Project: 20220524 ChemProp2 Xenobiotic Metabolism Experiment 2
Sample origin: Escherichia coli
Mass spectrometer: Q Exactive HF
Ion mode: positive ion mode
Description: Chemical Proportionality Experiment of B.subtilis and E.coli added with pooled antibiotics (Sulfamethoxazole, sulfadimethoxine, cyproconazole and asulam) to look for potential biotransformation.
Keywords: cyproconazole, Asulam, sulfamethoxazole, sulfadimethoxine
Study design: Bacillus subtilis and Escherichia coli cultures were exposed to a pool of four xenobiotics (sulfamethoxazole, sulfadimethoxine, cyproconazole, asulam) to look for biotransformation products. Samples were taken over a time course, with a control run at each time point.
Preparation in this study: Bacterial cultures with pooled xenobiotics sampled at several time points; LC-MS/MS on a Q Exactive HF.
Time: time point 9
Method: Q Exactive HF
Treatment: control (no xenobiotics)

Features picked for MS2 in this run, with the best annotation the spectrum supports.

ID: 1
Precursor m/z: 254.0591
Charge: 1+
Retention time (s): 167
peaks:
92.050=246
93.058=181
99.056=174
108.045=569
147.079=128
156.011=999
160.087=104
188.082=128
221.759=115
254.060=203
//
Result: C10H12N3O3S+; most likely C10H11N3O3S as [M+H]+. No structure assigned. Confidence 0.99.
Peak assignments: m/z 254.060 precursor; m/z 188.082 C10H10N3O+ (loss of H2O2S); m/z 160.087 C9H10N3+ (loss of CH2O3S); m/z 156.011 C6H6NO2S+ (loss of C4H6N2O); m/z 147.079 C8H9N3+•; m/z 108.045 C6H6NO+ (loss of C4H6N2O2S); m/z 99.056 C4H7N2O+ (loss of C6H5NO2S); m/z 93.058 C6H7N+•; m/z 92.050 C6H6N+ (loss of C4H6N2O3S)

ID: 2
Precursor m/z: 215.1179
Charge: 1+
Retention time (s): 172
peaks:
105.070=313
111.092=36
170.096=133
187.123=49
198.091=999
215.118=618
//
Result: The ion is C13H15N2O+. Confidence 0.99.
Peak assignments: m/z 215.118 precursor; m/z 198.091 C13H12NO+ (loss of NH3); m/z 187.123 C12H15N2+ (loss of CO); m/z 170.096 C12H12N+ (loss of CH3NO); m/z 105.070 C8H9+ (loss of C5H6N2O)

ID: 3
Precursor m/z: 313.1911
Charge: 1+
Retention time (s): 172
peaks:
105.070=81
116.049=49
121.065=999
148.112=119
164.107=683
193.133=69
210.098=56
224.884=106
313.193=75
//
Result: The ion is C19H25N2O2+. Confidence 1.00.
Peak assignments: m/z 313.193 precursor; m/z 193.133 C11H17N2O+ (loss of C8H8O); m/z 164.107 C10H14NO+ (loss of C9H11NO); m/z 148.112 C10H14N+ (loss of C9H11NO2); m/z 121.065 C8H9O+ (loss of C11H16N2O); m/z 116.049 C8H6N+ (loss of C11H19NO2); m/z 105.070 C8H9+

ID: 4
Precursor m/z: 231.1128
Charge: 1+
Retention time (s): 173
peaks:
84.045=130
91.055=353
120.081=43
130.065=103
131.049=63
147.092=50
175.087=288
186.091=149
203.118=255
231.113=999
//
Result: The ion is C13H15N2O2+. Confidence 0.99.
Peak assignments: m/z 231.113 precursor; m/z 203.118 C12H15N2O+ (loss of CO); m/z 186.091 C12H12NO+ (loss of CH3NO); m/z 175.087 C10H11N2O+ (loss of C3H4O); m/z 147.092 C9H11N2+ (loss of C4H4O2); m/z 131.049 C9H7O+ (loss of C4H8N2O); m/z 130.065 C9H8N+ (loss of C4H7NO2); m/z 120.081 C8H10N+ (loss of C5H5NO2); m/z 91.055 C7H7+ (loss of C6H8N2O2); m/z 84.045 C4H6NO+ (loss of C9H9NO)

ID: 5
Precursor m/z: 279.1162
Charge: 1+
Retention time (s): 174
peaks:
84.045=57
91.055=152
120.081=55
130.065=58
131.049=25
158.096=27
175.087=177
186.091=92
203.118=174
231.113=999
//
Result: C14H19N2O2S+; most likely C14H18N2O2S as [M+H]+. No structure assigned. Class: Carboxylic acids and derivatives. Confidence 1.00.
Peak assignments: m/z 231.113 C13H15N2O2+ (loss of CH4S); m/z 203.118 C12H15N2O+ (loss of C2H4OS); m/z 186.091 C12H12NO+ (loss of C2H7NOS); m/z 175.087 C10H11N2O+ (loss of C4H8OS); m/z 130.065 C9H8N+ (loss of C5H11NO2S); m/z 120.081 C8H10N+ (loss of C6H9NO2S); m/z 91.055 C7H7+ (loss of C7H12N2O2S); m/z 84.045 C4H6NO+ (loss of C10H13NOS)
Structure candidates for C14H18N2O2S [M+H]+, most likely first: 0.21 3-benzyl-6-(2-methylsulfanylethyl)piperazine-2,5-dione, CSCCC1NC(=O)C(Cc2ccccc2)NC1=O (in silico); 0.79 not listed

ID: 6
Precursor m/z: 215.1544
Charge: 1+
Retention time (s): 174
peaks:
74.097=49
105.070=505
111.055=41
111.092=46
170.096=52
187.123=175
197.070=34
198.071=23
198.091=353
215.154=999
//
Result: The ion is C14H19N2+. Confidence 0.97.
Peak assignments: m/z 215.154 precursor; m/z 187.123 C12H15N2+ (loss of C2H4); m/z 170.096 C12H12N+ (loss of C2H7N); m/z 111.092 C6H11N2+ (loss of C8H8); m/z 105.070 C8H9+ (loss of C6H10N2); m/z 74.097 C4H12N+ (loss of C10H7N)

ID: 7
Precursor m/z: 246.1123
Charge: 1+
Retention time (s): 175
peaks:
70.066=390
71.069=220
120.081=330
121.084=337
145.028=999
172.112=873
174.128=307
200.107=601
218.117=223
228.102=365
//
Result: The ion is C14H16NO3+. Confidence 1.00.
Peak assignments: m/z 228.102 C14H14NO2+ (loss of H2O); m/z 218.117 C13H16NO2+ (loss of CO); m/z 200.107 C13H14NO+ (loss of CH2O2); m/z 174.128 C12H16N+ (loss of C2O3); m/z 172.112 C12H14N+ (loss of C2H2O3); m/z 145.028 C9H5O2+ (loss of C5H11NO); m/z 120.081 C8H10N+ (loss of C6H6O3); m/z 70.066 C4H8N+ (loss of C10H8O3)

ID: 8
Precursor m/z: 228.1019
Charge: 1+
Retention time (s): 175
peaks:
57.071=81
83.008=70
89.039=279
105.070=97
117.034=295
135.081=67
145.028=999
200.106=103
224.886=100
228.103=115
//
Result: The ion is C14H14NO2+. Confidence 1.00.
Peak assignments: m/z 228.103 precursor; m/z 200.106 C13H14NO+ (loss of CO); m/z 145.028 C9H5O2+ (loss of C5H9N); m/z 135.081 C9H11O+ (loss of C5H3NO); m/z 117.034 C8H5O+ (loss of C6H9NO); m/z 105.070 C8H9+ (loss of C6H5NO2); m/z 89.039 C7H5+ (loss of C7H9NO2); m/z 57.071 C4H9+ (loss of C10H5NO2)

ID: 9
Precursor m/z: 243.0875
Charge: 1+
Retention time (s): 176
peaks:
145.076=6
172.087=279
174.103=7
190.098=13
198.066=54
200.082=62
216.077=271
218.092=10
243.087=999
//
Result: [M+H]+ of lumichrome (C12H10N4O2); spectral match. Cc1cc2nc3nc(O)nc(O)c3nc2cc1C.
Peak assignments: m/z 243.087 precursor; m/z 216.077 C11H10N3O2+ (loss of HCN); m/z 200.082 C11H10N3O+ (loss of HNCO); m/z 198.066 C11H8N3O+ (loss of CH3NO); m/z 172.087 C10H10N3+ (loss of C2HNO2)

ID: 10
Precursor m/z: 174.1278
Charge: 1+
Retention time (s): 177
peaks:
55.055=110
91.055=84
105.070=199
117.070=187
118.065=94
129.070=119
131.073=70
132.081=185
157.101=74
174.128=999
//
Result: The ion is C12H16N+. Confidence 1.00.
Peak assignments: m/z 174.128 precursor; m/z 157.101 C12H13+ (loss of NH3); m/z 132.081 C9H10N+ (loss of C3H6); m/z 131.073 C9H9N+•; m/z 129.070 C10H9+ (loss of C2H7N); m/z 118.065 C8H8N+ (loss of C4H8); m/z 117.070 C9H9+ (loss of C3H7N); m/z 105.070 C8H9+ (loss of C4H7N); m/z 91.055 C7H7+ (loss of C5H9N); m/z 55.055 C4H7+ (loss of C8H9N)

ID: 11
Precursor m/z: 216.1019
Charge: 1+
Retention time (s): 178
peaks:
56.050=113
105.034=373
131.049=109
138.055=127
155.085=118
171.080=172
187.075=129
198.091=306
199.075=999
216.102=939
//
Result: C13H14NO2+; most likely C13H13NO2 as [M+H]+. No structure assigned. Confidence 0.80.
Peak assignments: m/z 216.102 precursor; m/z 199.075 C13H11O2+ (loss of NH3); m/z 198.091 C13H12NO+ (loss of H2O); m/z 187.075 C12H11O2+ (loss of CH3N); m/z 171.080 C12H11O+ (loss of CH3NO); m/z 155.085 C12H11+ (loss of CH3NO2); m/z 138.055 C7H8NO2+ (loss of C6H6); m/z 131.049 C9H7O+ (loss of C4H7NO); m/z 105.034 C7H5O+ (loss of C6H9NO); m/z 56.050 C3H6N+ (loss of C10H8O2)

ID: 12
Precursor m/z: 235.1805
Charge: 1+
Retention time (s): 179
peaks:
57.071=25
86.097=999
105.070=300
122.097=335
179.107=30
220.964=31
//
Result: C14H23N2O+; most likely C14H22N2O as [M+H]+. No structure assigned. Class: Carboxylic acids and derivatives. Confidence 0.99.
Peak assignments: m/z 122.097 C8H12N+ (loss of C6H11NO); m/z 105.070 C8H9+ (loss of C6H14N2O); m/z 86.097 C5H12N+ (loss of C9H11NO)

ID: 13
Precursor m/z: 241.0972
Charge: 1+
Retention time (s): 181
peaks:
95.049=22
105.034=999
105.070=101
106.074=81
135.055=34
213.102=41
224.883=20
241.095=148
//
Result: C14H13N2O2+; most likely C14H12N2O2 as [M+H]+. No structure assigned. Confidence 0.93.
Peak assignments: m/z 241.095 precursor; m/z 213.102 C13H13N2O+ (loss of CO); m/z 105.070 C8H9+ (loss of C6H4N2O2); m/z 105.034 C7H5O+ (loss of C7H8N2O)
Structure candidates for C14H12N2O2 [M+H]+, most likely first: 0.30 N-(4-formamidophenyl)benzamide, O=CNc1ccc(NC(=O)c2ccccc2)cc1; 0.10 1,2-dibenzoylhydrazine, O=C(NNC(=O)c1ccccc1)c1ccccc1; 0.05 N-benzoylbenzohydrazide, NN(C(=O)c1ccccc1)C(=O)c1ccccc1; 0.03 Nc1ccc(NC(=O)C(=O)c2ccccc2)cc1 (in silico); 0.52 not listed

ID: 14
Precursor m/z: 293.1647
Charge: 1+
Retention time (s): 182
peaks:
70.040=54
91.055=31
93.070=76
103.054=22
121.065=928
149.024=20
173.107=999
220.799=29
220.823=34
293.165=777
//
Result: The ion is C19H21N2O+. Confidence 1.00.
Peak assignments: m/z 293.165 precursor; m/z 173.107 C11H13N2+ (loss of C8H8O); m/z 121.065 C8H9O+ (loss of C11H12N2); m/z 93.070 C7H9+

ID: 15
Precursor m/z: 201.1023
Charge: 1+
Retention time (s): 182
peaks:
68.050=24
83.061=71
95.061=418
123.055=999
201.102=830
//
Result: C12H13N2O+; most likely C12H12N2O as [M+H]+. No structure assigned. Confidence 0.97.
Peak assignments: m/z 201.102 precursor; m/z 123.055 C6H7N2O+ (loss of C6H6); m/z 95.061 C5H7N2+ (loss of C7H6O); m/z 83.061 C4H7N2+ (loss of C8H6O)
Structure candidates for C12H12N2O [M+H]+, most likely first: 0.19 3-benzyl-5-methyl-1H-pyrazin-2-one, Cc1c[nH]c(=O)c(Cc2ccccc2)n1; 0.04 Cc1cnc(Cc2ccccc2)c(=O)[nH]1 (in silico); 0.77 not listed

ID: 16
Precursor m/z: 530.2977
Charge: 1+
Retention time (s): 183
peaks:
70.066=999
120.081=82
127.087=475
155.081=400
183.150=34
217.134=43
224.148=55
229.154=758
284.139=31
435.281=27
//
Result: The ion is C27H40N5O6+. Class: Polypeptides. Confidence 1.00.
Peak assignments: m/z 229.154 C11H21N2O3+; m/z 217.134 C13H17N2O+; m/z 155.081 C7H11N2O2+; m/z 127.087 C6H11N2O+; m/z 120.081 C8H10N+; m/z 70.066 C4H8N+

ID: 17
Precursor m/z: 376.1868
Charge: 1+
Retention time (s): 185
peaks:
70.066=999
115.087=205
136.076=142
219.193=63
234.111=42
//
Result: C19H26N3O5+; most likely C19H25N3O5 as [M+H]+. No structure assigned. Class: Carboxylic acids and derivatives. Confidence 0.97.
Peak assignments: m/z 136.076 C8H10NO+; m/z 115.087 C5H11N2O+; m/z 70.066 C4H8N+
Structure candidates for C19H25N3O5 [M+H]+, most likely first: 0.14 CC(C)C(=O)C(=O)NC(Cc1ccc(O)cc1)C(=O)N1CCCC1C(N)=O (in silico); 0.86 not listed

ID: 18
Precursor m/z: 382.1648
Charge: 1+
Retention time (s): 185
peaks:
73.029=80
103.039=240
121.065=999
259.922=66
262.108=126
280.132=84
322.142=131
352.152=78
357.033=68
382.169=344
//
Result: The ion is C22H24NO5+. Confidence 0.99.
Peak assignments: m/z 382.169 precursor; m/z 262.108 C14H16NO4+ (loss of C8H8O); m/z 121.065 C8H9O+; m/z 103.039 C4H7O3+; m/z 73.029 C3H5O2+

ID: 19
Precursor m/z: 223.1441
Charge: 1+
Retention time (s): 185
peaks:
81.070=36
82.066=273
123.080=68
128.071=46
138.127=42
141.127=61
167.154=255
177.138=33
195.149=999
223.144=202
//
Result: The ion is C12H19N2O2+. Class: Carboxylic acids and derivatives. Confidence 1.00.
Peak assignments: m/z 223.144 precursor; m/z 195.149 C11H19N2O+ (loss of CO); m/z 167.154 C10H19N2+ (loss of C2O2); m/z 141.127 C9H17O+ (loss of C3H2N2O); m/z 138.127 C9H16N+ (loss of C3H3NO2); m/z 128.071 C6H10NO2+ (loss of C6H9N); m/z 123.080 C8H11O+ (loss of C4H8N2O); m/z 82.066 C5H8N+ (loss of C7H11NO2)

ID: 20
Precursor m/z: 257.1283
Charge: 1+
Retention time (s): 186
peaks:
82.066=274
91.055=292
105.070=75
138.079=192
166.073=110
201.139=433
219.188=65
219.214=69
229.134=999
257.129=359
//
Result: The ion is C15H17N2O2+. Class: Carboxylic acids and derivatives. Confidence 0.99.
Peak assignments: m/z 257.129 precursor; m/z 229.134 C14H17N2O+ (loss of CO); m/z 201.139 C13H17N2+ (loss of C2O2); m/z 166.073 C8H10N2O2+•; m/z 138.079 C7H10N2O+•; m/z 105.070 C8H9+ (loss of C7H8N2O2); m/z 91.055 C7H7+ (loss of C8H10N2O2); m/z 82.066 C5H8N+ (loss of C10H9NO2)

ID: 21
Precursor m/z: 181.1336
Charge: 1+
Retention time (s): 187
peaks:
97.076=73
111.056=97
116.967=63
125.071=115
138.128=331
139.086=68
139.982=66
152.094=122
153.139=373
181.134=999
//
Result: Tentative composition C10H17N2O+. Confidence 0.85.
Peak assignments: m/z 181.134 precursor; m/z 153.139 C9H17N2+ (loss of CO); m/z 152.094 C8H12N2O+•; m/z 139.086 C7H11N2O+ (loss of C3H6); m/z 138.128 C9H16N+ (loss of HNCO); m/z 125.071 C6H9N2O+ (loss of C4H8); m/z 111.056 C5H7N2O+ (loss of C5H10); m/z 97.076 C5H9N2+ (loss of C5H8O)

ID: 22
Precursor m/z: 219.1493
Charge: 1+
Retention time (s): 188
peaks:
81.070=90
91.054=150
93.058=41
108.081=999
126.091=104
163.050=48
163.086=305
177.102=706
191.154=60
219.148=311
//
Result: The ion is C13H19N2O+. Confidence 0.96.
Peak assignments: m/z 219.148 precursor; m/z 191.154 C12H19N2+ (loss of CO); m/z 177.102 C10H13N2O+ (loss of C3H6); m/z 163.086 C9H11N2O+ (loss of C4H8); m/z 126.091 C7H12NO+ (loss of C6H7N); m/z 108.081 C7H10N+ (loss of C6H9NO); m/z 91.054 C7H7+ (loss of C6H12N2O); m/z 81.070 C6H9+ (loss of C7H10N2O)

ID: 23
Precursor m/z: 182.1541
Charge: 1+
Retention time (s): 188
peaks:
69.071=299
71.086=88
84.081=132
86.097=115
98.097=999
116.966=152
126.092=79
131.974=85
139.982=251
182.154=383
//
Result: The ion is C11H20NO+. May be an in-source fragment. Confidence 0.98.
Peak assignments: m/z 182.154 precursor; m/z 126.092 C7H12NO+ (loss of C4H8); m/z 98.097 C6H12N+ (loss of C5H8O); m/z 86.097 C5H12N+ (loss of C6H8O); m/z 84.081 C5H10N+ (loss of C6H10O); m/z 71.086 C5H11+ (loss of C6H9NO); m/z 69.071 C5H9+ (loss of C6H11NO)

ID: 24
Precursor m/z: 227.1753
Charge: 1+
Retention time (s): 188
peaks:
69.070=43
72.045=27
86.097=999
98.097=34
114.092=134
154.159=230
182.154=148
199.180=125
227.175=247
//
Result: The ion is C12H23N2O2+. Class: Carboxylic acids and derivatives. Confidence 1.00.
Peak assignments: m/z 227.175 precursor; m/z 199.180 C11H23N2O+ (loss of CO); m/z 182.154 C11H20NO+ (loss of CH3NO); m/z 154.159 C10H20N+ (loss of C2H3NO2); m/z 114.092 C6H12NO+ (loss of C6H11NO); m/z 86.097 C5H12N+ (loss of C7H11NO2); m/z 69.070 C5H9+ (loss of C7H14N2O2)

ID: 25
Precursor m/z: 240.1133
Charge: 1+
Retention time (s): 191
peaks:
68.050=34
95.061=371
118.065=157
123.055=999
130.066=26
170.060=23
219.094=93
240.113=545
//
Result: C14H14N3O+; most likely C14H13N3O as [M+H]+. No structure assigned. Class: Indoles and derivatives. Confidence 0.96.
Peak assignments: m/z 240.113 precursor; m/z 123.055 C6H7N2O+ (loss of C8H7N); m/z 118.065 C8H8N+ (loss of C6H6N2O); m/z 95.061 C5H7N2+ (loss of C9H7NO)

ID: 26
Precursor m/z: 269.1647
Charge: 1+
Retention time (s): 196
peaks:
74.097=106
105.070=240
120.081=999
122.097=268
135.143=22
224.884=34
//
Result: C17H21N2O+; most likely C17H20N2O as [M+H]+. No structure assigned. Confidence 0.99.
Peak assignments: m/z 122.097 C8H12N+ (loss of C9H9NO); m/z 120.081 C8H10N+ (loss of C9H11NO); m/z 105.070 C8H9+ (loss of C9H12N2O); m/z 74.097 C4H12N+ (loss of C13H9NO)
Structure candidates for C17H20N2O [M+H]+, most likely first: 0.14 2-amino-3-phenyl-N-(2-phenylethyl)propanamide, NC(Cc1ccccc1)C(=O)NCCc1ccccc1 (in silico); 0.86 not listed

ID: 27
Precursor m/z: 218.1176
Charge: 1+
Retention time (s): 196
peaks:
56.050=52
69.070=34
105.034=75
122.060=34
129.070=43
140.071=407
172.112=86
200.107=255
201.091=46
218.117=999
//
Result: The ion is C13H16NO2+. Confidence 1.00.
Peak assignments: m/z 218.117 precursor; m/z 201.091 C13H13O2+ (loss of NH3); m/z 200.107 C13H14NO+ (loss of H2O); m/z 172.112 C12H14N+ (loss of CH2O2); m/z 140.071 C7H10NO2+ (loss of C6H6); m/z 129.070 C10H9+ (loss of C3H7NO2); m/z 122.060 C7H8NO+ (loss of C6H8O); m/z 105.034 C7H5O+ (loss of C6H11NO); m/z 69.070 C5H9+ (loss of C8H7NO2); m/z 56.050 C3H6N+ (loss of C10H10O2)

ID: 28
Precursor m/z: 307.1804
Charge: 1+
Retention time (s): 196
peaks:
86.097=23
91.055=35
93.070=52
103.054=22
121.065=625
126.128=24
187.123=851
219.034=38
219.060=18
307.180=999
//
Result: The ion is C20H23N2O+. Confidence 0.99.
Peak assignments: m/z 307.180 precursor; m/z 187.123 C12H15N2+ (loss of C8H8O); m/z 121.065 C8H9O+ (loss of C12H14N2); m/z 93.070 C7H9+; m/z 91.055 C7H7+

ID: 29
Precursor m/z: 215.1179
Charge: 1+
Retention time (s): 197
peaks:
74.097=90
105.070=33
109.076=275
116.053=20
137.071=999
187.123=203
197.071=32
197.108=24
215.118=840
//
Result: C13H15N2O+; most likely C13H14N2O as [M+H]+. No structure assigned. Confidence 0.92.
Peak assignments: m/z 215.118 precursor; m/z 187.123 C12H15N2+ (loss of CO); m/z 137.071 C7H9N2O+ (loss of C6H6); m/z 109.076 C6H9N2+ (loss of C7H6O)
Structure candidates for C13H14N2O [M+H]+, most likely first: 0.36 Butrepyrazinone, Cc1nc(Cc2ccccc2)c(=O)[nH]c1C; 0.04 6-benzyl-3,5-dimethyl-1H-pyrazin-2-one, Cc1nc(C)c(=O)[nH]c1Cc1ccccc1; 0.60 not listed

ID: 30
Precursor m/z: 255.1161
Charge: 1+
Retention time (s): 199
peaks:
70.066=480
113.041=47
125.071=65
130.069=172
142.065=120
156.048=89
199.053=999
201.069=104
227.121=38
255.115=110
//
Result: The ion is C12H19N2O2S+. Class: Carboxylic acids and derivatives. Confidence 0.99.
Peak assignments: m/z 255.115 precursor; m/z 201.069 C8H13N2O2S+ (loss of C4H6); m/z 199.053 C8H11N2O2S+ (loss of C4H8); m/z 156.048 C7H10NOS+ (loss of C5H9NO); m/z 142.065 C10H8N+ (loss of C2H11NO2S); m/z 130.069 C6H12NS+ (loss of C6H7NO2); m/z 125.071 C6H9N2O+ (loss of C6H10OS); m/z 113.041 C6H9S+ (loss of C6H10N2O2); m/z 70.066 C4H8N+ (loss of C8H11NO2S)
